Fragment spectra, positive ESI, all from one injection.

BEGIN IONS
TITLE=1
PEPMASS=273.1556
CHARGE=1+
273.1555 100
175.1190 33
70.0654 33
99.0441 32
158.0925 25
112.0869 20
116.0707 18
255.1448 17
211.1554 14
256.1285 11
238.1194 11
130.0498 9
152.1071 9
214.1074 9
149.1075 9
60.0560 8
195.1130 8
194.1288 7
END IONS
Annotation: Main product ions: 175.1190 C6H15N4O2+, 158.0925 C6H12N3O2+, 99.0441 C5H7O2+, 70.0654 C4H8N+. Ion C11H21N4O4+, likely [M+H]+ of C11H20N4O4; structure open. Class: Carboxylic acids and derivatives. Confidence 0.98. Retention time: 22 s.

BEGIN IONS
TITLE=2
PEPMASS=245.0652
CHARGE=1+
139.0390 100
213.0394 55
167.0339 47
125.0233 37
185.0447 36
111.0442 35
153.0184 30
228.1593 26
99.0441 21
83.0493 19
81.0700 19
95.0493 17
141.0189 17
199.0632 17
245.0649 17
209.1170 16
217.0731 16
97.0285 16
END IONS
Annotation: Fragments: 213.0394 C9H9O6+, 167.0339 C8H7O4+, 139.0390 C7H7O3+, 125.0233 C6H5O3+. Best ion formula, uncertain: C10H13O7+. Confidence 0.82. Retention time: 38 s.

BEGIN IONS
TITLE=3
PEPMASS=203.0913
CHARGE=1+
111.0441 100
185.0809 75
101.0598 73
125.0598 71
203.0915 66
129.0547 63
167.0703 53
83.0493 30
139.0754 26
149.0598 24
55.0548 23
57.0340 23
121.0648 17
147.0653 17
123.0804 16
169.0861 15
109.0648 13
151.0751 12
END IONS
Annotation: Fragments: 185.0809 C9H13O4+, 111.0441 C6H7O2+, 101.0598 C5H9O2+. The ion is C9H15O5+. Confidence 0.92. Retention time: 63 s.

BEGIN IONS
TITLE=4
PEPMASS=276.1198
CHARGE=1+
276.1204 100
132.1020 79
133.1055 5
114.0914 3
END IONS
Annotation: Ion C13H19NNaO4+, likely [M+Na]+ of C13H19NO4; structure open. Class: Benzene and substituted derivatives. Another ion of the same compound would help confirm this. Confidence 0.92. Retention time: 87 s.

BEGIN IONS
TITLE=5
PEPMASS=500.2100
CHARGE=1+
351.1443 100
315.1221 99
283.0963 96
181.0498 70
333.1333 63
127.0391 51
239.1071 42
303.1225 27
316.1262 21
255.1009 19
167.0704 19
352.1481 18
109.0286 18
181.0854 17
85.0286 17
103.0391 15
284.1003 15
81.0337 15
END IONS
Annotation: Fragment formulas: 351.1443 C18H23O7+, 333.1333 C18H21O6+, 181.0498 C9H9O4+, 127.0391 C6H7O3+. Ion C23H34NO11+, likely [M+NH4]+ of C23H30O11; structure open. Confidence 0.93. Retention time: 113 s.

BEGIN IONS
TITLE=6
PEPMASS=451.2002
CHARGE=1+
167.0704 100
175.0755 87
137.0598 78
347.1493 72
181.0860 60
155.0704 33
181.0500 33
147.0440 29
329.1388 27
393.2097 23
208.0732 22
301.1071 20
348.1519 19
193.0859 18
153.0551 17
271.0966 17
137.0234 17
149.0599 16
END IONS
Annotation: Fragments: 347.1493 C19H23O6+, 181.0860 C10H13O3+, 175.0755 C11H11O2+, 167.0704 C9H11O3+, 155.0704 C8H11O3+, 137.0598 C8H9O2+. Ion C23H31O9+, likely [M+H]+ of C23H30O9; structure open. Confidence 0.91. Retention time: 115 s.

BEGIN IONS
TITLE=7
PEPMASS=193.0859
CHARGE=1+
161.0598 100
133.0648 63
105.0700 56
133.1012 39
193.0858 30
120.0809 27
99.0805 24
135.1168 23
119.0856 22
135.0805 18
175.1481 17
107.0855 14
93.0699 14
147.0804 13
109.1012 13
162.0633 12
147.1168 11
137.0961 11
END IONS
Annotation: Fragment formulas: 161.0598 C10H9O2+, 133.0648 C9H9O+. Precursor ion composition C11H13O3+; no structure assigned. Retention time: 117 s.

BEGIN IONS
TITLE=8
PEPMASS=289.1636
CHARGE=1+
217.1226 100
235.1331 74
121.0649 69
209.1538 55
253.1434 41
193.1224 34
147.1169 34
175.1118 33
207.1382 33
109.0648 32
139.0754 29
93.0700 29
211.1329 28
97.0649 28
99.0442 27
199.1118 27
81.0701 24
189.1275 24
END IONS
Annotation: Fragments: 253.1434 C14H21O4+, 235.1331 C14H19O3+, 217.1226 C14H17O2+, 209.1538 C13H21O2+, 193.1224 C12H17O2+, 121.0649 C8H9O+. Ion C14H25O6+, likely [M+H]+ of C14H24O6; structure open. Confidence 0.93. Retention time: 124 s.
Chance of each structure for C14H24O6 [M+H]+: 3,10-dihydroxy-4,9-dimethyldodec-6-enedioic acid, CC(CC=CCC(C)C(O)CC(=O)O)C(O)CC(=O)O, p=20% | other, p=80%

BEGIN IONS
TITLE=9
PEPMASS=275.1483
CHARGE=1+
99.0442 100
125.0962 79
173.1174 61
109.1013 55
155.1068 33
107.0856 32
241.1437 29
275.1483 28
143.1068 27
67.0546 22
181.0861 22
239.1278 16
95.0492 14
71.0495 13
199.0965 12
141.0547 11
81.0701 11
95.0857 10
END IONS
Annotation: Peaks explained: 173.1174 C9H17O3+, 155.1068 C9H15O2+, 125.0962 C8H13O+, 109.1013 C8H13+, 107.0856 C8H11+, 99.0442 C5H7O2+. The ion is C13H23O6+. Confidence 0.95. Retention time: 124 s.

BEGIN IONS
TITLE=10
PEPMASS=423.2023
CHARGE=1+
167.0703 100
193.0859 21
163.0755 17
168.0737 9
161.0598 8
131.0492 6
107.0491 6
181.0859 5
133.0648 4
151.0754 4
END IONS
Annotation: Fragment formulas: 193.0859 C11H13O3+, 167.0703 C9H11O3+. The ion is C22H31O8+. Class: Dibenzylbutane lignans. May be an in-source fragment. Confidence 1.00. Retention time: 130 s.

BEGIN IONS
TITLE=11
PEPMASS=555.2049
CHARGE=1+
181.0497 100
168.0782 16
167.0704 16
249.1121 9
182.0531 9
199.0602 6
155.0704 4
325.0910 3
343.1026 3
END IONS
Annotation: Assigned ions: 249.1121 C14H17O4+, 199.0602 C9H11O5+, 181.0497 C9H9O4+, 167.0704 C9H11O3+. Ion C26H35O13+, likely [M+H]+ of C26H34O13; structure open. Class: Tannins. Confidence 0.99. Retention time: 132 s.
Chance of each structure for C26H34O13 [M+H]+: COc1cc(C(=O)OCC2OC(Oc3c(OC)cc(CCCO)cc3OC)C(O)C(O)C2O)cc(OC)c1O (in silico), p=13% | other, p=87%

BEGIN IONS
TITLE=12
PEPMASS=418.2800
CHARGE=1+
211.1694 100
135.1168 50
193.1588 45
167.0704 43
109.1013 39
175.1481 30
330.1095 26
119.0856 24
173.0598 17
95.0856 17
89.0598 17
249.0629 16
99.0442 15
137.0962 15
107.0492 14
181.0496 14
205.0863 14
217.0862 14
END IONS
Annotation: Assigned ions: 211.1694 C13H23O2+, 193.1588 C13H21O+, 167.0704 C9H11O3+, 135.1168 C10H15+. Ion C21H40NO7+, likely [M+NH4]+ of C21H36O7; structure open. Confidence 0.94. Retention time: 138 s.

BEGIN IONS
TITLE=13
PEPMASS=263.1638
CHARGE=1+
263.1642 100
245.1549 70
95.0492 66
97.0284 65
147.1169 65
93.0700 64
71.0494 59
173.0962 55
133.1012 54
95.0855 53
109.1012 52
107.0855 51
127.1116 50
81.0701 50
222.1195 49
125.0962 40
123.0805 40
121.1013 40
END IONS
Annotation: Peaks explained: 245.1549 C16H21O2+, 147.1169 C11H15+, 95.0492 C6H7O+. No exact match. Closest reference: FA 18:3;O2 ([M+H-H2O]+ 293.2111), shifted by -30.0470 (-C2H6). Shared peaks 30, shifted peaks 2. Ion formula C16H23O3+. The formula is firmer than the structure. Retention time: 167 s.

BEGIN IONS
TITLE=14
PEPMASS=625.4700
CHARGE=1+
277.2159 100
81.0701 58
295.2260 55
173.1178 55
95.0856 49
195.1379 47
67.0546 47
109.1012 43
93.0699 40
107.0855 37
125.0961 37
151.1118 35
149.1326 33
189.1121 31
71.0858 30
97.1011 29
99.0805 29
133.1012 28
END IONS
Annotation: Fragments: 295.2260 C18H31O3+, 277.2159 C18H29O2+, 173.1178 C9H17O3+, 81.0701 C6H9+. The ion is C36H65O8+. Confidence 0.96. Retention time: 179 s.

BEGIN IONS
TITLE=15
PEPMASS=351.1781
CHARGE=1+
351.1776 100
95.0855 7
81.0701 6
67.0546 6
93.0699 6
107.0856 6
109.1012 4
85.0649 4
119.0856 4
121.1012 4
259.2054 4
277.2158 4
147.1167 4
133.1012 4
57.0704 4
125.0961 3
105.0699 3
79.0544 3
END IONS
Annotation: Peaks explained: 95.0855 C7H11+, 81.0701 C6H9+. Level 3: related to the [M+Na]+ ion of a known compound, CC(=O)OC1C(O)C(C)(O)C(C=CC(=O)O)C2(C)CCCC(C)(C)C12, with -C2H2 (-26.0157 Da). (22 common, 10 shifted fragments) Ion C17H28NaO6+, neutral C17H28O6. Treat the relationship as a lead only. Retention time: 184 s.

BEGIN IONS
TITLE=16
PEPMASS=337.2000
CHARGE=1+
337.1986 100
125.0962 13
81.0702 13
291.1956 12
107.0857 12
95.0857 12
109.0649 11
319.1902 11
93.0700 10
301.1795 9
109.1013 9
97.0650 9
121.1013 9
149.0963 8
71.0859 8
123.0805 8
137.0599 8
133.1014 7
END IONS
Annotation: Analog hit: FA 18:3;O2 | [M+H-H2O]+ | delta +43.9898 | +CO2. (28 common, 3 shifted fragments) That gives C19H29O5+. The scaffold is a hypothesis. Retention time: 196 s.

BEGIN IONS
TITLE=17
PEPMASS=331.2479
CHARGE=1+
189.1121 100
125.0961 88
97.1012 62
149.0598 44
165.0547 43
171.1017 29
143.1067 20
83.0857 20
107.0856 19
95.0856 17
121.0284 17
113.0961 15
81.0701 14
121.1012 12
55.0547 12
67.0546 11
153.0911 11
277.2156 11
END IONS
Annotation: Assigned ions: 189.1121 C9H17O4+, 171.1017 C9H15O3+, 149.0598 C9H9O2+, 143.1067 C8H15O2+, 125.0961 C8H13O+, 97.1012 C7H13+. Ion C18H35O5+, likely [M+H]+ of C18H34O5; structure open. Confidence 0.97. Retention time: 200 s.

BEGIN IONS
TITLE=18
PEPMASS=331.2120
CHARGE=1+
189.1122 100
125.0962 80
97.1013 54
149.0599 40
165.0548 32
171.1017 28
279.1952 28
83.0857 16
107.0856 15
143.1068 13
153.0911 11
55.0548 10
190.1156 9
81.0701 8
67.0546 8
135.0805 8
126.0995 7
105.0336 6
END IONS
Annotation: Main product ions: 189.1122 C9H17O4+, 125.0962 C8H13O+, 97.1013 C7H13+. Ion C17H31O6+, likely [M+H]+ of C17H30O6; structure open. Confidence 0.95. Retention time: 202 s.
Chance of each structure for C17H30O6 [M+H]+: O=C(O)CCCCCCCOC(=O)CCCCCCCC(=O)O (in silico), p=10% | other, p=90%

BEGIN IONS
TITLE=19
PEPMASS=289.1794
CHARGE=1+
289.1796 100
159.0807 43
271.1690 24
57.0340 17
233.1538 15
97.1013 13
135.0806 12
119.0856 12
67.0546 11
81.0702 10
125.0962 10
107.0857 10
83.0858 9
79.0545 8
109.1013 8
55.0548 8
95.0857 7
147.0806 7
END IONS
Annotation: Assigned ions: 271.1690 C18H23O2+, 233.1538 C15H21O2+, 159.0807 C11H11O+, 135.0806 C9H11O+, 97.1013 C7H13+, 57.0340 C3H5O+. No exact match. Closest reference: FA 18:4;O ([M+H-H2O]+ 275.2006), shifted by +13.9793 (+O -H2). 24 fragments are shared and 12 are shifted. That gives C18H25O3+. The formula is firmer than the structure. Retention time: 207 s.

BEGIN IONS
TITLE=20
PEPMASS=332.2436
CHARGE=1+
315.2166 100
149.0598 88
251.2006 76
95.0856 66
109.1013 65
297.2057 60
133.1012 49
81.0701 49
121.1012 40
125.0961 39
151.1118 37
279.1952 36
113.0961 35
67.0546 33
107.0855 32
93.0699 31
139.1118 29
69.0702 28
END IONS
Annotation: Fragment formulas: 315.2166 C17H31O5+, 251.2006 C16H27O2+, 149.0598 C9H9O2+, 95.0856 C7H11+. Ion C17H34NO5+, likely [M+NH4]+ of C17H30O5; structure open. Confidence 0.96. Retention time: 210 s.

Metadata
Organism: Homo sapiens
Instrument: Q Exactive
Material: arm skin swab
Time: day 5
Extract: ethanol-water (9:1)
Method: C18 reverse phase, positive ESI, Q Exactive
